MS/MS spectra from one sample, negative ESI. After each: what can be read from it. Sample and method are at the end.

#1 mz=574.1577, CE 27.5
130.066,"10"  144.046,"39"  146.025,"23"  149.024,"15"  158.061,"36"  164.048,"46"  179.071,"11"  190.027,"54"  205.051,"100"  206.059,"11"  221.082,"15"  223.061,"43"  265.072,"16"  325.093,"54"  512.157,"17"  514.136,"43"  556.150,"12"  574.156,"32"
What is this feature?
The ion is best explained as C27H28NO13-.
Peaks: 130.066: C9H8N- | 144.046: C9H6NO- | 149.024: C8H5O3- | 158.061: C10H8NO- | 164.048: C9H8O3-• | 179.071: C10H11O3- | 190.027: C10H6O4-• | 205.051: C11H9O4- | 206.059: C11H10O4-• | 221.082: C12H13O4- | 223.061: C11H11O5- | 265.072: C13H13O6- | 325.093: C15H17O8- | 512.157: C26H26NO10- (loss of CH2O3) | 514.136: C25H24NO11- (loss of C2H4O2) | 574.156: C27H28NO13- (precursor)

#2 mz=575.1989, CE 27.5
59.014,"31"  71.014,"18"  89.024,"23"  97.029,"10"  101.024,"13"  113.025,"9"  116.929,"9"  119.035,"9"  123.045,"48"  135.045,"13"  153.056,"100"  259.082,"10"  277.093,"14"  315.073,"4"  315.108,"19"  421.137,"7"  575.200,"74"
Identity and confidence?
Ion formula probably C25H35O15-. (p = 0.85).
Peaks: 59.014: C2H3O2- | 71.014: C3H3O2- | 89.024: C3H5O3- | 97.029: C5H5O2- | 101.024: C4H5O3- | 113.025: C5H5O3- | 119.035: C4H7O4- | 123.045: C7H7O2- | 135.045: C8H7O2- | 153.056: C8H9O3- | 259.082: C11H15O7- | 277.093: C11H17O8- | 315.073: C13H15O9- | 315.108: C14H19O8- | 421.137: C17H25O12- | 575.200: C25H35O15- (precursor)

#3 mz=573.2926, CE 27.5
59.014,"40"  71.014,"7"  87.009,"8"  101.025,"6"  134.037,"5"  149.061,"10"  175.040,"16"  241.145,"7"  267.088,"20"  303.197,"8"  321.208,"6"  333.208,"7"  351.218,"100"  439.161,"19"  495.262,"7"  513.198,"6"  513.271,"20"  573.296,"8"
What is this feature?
The ion is C28H45O12-. (p = 0.91).
Peaks: 59.014: C2H3O2- | 71.014: C3H3O2- | 87.009: C3H3O3- | 101.025: C4H5O3- | 149.061: C9H9O2- | 175.040: C10H7O3- | 241.145: C13H21O4- | 267.088: C13H15O6- | 303.197: C19H27O3- | 321.208: C19H29O4- | 333.208: C20H29O4- | 351.218: C20H31O5- | 495.262: C26H39O9- (loss of C2H6O3) | 513.271: C26H41O10- (loss of C2H4O2) | 573.296: C28H45O12- (precursor)

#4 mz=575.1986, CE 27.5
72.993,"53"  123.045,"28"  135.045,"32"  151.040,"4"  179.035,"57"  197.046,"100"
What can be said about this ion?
Ion formula probably C25H35O15-. (p = 0.58).
Peaks: 72.993: C2HO3- | 123.045: C7H7O2- | 135.045: C8H7O2- | 151.040: C8H7O3- | 179.035: C9H7O4- | 197.046: C9H9O5-

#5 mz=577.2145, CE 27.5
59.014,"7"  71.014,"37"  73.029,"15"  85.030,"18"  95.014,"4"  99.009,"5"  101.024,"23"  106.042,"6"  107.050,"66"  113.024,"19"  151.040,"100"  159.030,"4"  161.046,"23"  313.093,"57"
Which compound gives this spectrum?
Formula only (level 4): ion C25H37O15-; adduct uncertain.
Peaks: 59.014: C2H3O2- | 71.014: C3H3O2- | 73.029: C3H5O2- | 85.030: C4H5O2- | 95.014: C5H3O2- | 99.009: C4H3O3- | 101.024: C4H5O3- | 107.050: C7H7O- | 113.024: C5H5O3- | 151.040: C8H7O3- | 159.030: C6H7O5- | 161.046: C6H9O5- | 313.093: C14H17O8-

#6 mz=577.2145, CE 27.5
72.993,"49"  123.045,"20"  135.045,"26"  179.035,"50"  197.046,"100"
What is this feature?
Formula only (level 4): ion C25H37O15-; adduct uncertain.
Peaks: 72.993: C2HO3- | 123.045: C7H7O2- | 135.045: C8H7O2- | 179.035: C9H7O4- | 197.046: C9H9O5-

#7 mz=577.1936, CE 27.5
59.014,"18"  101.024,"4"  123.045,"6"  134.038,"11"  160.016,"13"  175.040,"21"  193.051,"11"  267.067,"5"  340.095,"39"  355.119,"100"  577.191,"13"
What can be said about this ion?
The ion is C28H33O13-. (p = 0.97).
Peaks: 59.014: C2H3O2- | 101.024: C4H5O3- | 123.045: C7H7O2- | 134.038: C8H6O2-• | 175.040: C10H7O3- | 193.051: C10H9O4- | 267.067: C16H11O4- | 340.095: C19H16O6-• | 355.119: C20H19O6- | 577.191: C28H33O13- (precursor)

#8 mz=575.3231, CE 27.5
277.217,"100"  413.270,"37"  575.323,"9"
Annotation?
The ion is C32H47O9-. (p = 0.96).
Peaks: 277.217: C18H29O2- | 413.270: C26H37O4- | 575.323: C32H47O9- (precursor)

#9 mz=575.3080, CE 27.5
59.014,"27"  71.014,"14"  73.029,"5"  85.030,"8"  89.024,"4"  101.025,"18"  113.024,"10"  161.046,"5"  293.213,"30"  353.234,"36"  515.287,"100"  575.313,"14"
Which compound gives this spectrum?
The ion is C28H47O12-. Likely class: Prenol lipids. (p = 0.99).
Peaks: 59.014: C2H3O2- | 71.014: C3H3O2- | 73.029: C3H5O2- | 85.030: C4H5O2- | 89.024: C3H5O3- | 101.025: C4H5O3- | 113.024: C5H5O3- | 161.046: C6H9O5- | 293.213: C18H29O3- | 353.234: C20H33O5- | 515.287: C26H43O10- (loss of C2H4O2) | 575.313: C28H47O12- (precursor)

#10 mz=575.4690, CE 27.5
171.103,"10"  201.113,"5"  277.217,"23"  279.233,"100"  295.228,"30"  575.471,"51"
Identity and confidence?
The ion is C36H63O5-. Likely class: Fatty Acyls. (p = 1.00).
Peaks: 171.103: C9H15O3- | 201.113: C10H17O4- | 277.217: C18H29O2- | 279.233: C18H31O2- | 295.228: C18H31O3- | 575.471: C36H63O5- (precursor)

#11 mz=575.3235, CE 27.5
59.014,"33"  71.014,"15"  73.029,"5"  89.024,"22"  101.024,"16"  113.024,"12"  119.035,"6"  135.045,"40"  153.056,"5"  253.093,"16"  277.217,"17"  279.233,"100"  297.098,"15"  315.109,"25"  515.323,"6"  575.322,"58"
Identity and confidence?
C32H47O9-; most likely C32H48O9 as [M-H]-. No structure assigned. (p = 0.93).
Peaks: 59.014: C2H3O2- | 71.014: C3H3O2- | 73.029: C3H5O2- | 89.024: C3H5O3- | 101.024: C4H5O3- | 113.024: C5H5O3- | 119.035: C4H7O4- | 135.045: C8H7O2- | 153.056: C8H9O3- | 253.093: C9H17O8- | 277.217: C18H29O2- | 279.233: C18H31O2- | 297.098: C14H17O7- | 315.109: C14H19O8- | 575.322: C32H47O9- (precursor)

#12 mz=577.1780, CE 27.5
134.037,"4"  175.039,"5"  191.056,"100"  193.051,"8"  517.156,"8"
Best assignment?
C24H33O16-; most likely C22H30O14 as [M+CH3COO]-. No structure assigned. (p = 0.94).
Peaks: 175.039: C10H7O3- | 191.056: C7H11O6- | 193.051: C10H9O4- | 517.156: C22H29O14- (loss of C2H4O2)

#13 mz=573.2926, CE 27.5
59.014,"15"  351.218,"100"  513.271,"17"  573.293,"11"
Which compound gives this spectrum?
C28H45O12-; most likely C26H42O10 as [M+CH3COO]-. No structure assigned. Likely class: Prenol lipids. (p = 0.94).
Peaks: 59.014: C2H3O2- | 351.218: C20H31O5- | 513.271: C26H41O10- (loss of C2H4O2) | 573.293: C28H45O12- (precursor)

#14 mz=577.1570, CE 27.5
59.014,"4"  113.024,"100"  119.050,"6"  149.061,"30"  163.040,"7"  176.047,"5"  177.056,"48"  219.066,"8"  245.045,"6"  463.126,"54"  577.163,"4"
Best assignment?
The ion is C27H29O14-. (p = 0.97).
Peaks: 59.014: C2H3O2- | 113.024: C5H5O3- | 119.050: C8H7O- | 149.061: C9H9O2- | 163.040: C9H7O3- | 177.056: C10H9O3- | 219.066: C12H11O4- | 245.045: C13H9O5- | 463.126: C22H23O11- | 577.163: C27H29O14- (precursor)

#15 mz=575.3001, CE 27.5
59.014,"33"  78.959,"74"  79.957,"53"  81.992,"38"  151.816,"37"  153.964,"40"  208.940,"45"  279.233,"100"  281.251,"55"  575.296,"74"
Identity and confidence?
Unassigned.

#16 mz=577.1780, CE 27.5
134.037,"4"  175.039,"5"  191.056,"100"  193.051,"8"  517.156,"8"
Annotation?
C24H33O16-; most likely C22H30O14 as [M+CH3COO]-. No structure assigned. (p = 0.94).
Peaks: 175.039: C10H7O3- | 191.056: C7H11O6- | 193.051: C10H9O4- | 517.156: C22H29O14- (loss of C2H4O2)

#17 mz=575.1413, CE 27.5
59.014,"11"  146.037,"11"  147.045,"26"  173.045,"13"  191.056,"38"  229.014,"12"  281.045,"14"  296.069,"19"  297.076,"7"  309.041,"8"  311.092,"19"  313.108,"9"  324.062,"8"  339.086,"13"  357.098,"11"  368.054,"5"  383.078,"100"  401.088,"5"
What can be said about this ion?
The ion is C27H27O14-. (p = 1.00).
Peaks: 59.014: C2H3O2- | 146.037: C9H6O2-• | 147.045: C9H7O2- | 173.045: C7H9O5- | 191.056: C7H11O6- | 281.045: C16H9O5- | 296.069: C17H12O5-• | 297.076: C17H13O5- | 309.041: C17H9O6- | 311.092: C18H15O5- | 313.108: C18H17O5- | 339.086: C19H15O6- | 357.098: C19H17O7- | 383.078: C20H15O8- | 401.088: C20H17O9-

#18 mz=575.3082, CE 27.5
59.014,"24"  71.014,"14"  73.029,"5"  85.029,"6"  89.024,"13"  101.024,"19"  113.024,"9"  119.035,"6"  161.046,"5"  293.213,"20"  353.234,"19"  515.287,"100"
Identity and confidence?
The ion is C28H47O12-. Likely class: Prenol lipids. (p = 0.99).
Peaks: 59.014: C2H3O2- | 71.014: C3H3O2- | 73.029: C3H5O2- | 85.029: C4H5O2- | 89.024: C3H5O3- | 101.024: C4H5O3- | 113.024: C5H5O3- | 119.035: C4H7O4- | 161.046: C6H9O5- | 293.213: C18H29O3- | 353.234: C20H33O5- | 515.287: C26H43O10- (loss of C2H4O2)

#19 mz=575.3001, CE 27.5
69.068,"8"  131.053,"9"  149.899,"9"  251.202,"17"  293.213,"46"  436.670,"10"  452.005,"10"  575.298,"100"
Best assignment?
Unassigned.

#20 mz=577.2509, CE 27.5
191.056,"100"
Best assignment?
Ion formula probably C26H41O14-. (p = 0.77).
Peaks: 191.056: C7H11O6-

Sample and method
Species named by the depositors: Coptis chinensis
Instrument: Q Exactive
Data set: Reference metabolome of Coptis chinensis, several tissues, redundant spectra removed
